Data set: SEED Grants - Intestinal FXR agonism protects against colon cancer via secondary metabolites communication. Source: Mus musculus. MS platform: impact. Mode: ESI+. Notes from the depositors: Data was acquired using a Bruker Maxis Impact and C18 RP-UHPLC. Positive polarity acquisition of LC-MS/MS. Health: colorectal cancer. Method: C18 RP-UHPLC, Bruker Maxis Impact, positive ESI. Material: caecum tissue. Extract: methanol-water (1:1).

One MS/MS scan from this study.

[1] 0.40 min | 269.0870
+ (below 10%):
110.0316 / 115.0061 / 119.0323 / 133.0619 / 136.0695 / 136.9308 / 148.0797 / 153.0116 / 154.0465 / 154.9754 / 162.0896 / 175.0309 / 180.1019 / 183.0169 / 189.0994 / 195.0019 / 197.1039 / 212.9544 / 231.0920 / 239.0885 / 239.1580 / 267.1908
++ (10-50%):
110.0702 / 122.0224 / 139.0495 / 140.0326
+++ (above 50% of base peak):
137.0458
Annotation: Ion C10H13N4O5+, likely [M+H]+ of C10H12N4O5; structure open. Class: Purine nucleosides. Estimated probability 0.90.
Fragment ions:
- 110.0702: C5H8N3+
- 122.0224: C6H4NO2+
- 137.0458: C5H5N4O+
Possible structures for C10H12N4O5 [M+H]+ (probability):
- Allopurinol riboside, OCC1OC(n2ncc3c(O)ncnc32)C(O)C1O: 0.38
- Inosine, O=c1nc[nH]c2c1ncn2C1OC(CO)C(O)C1O: 0.14
- something else: 0.48
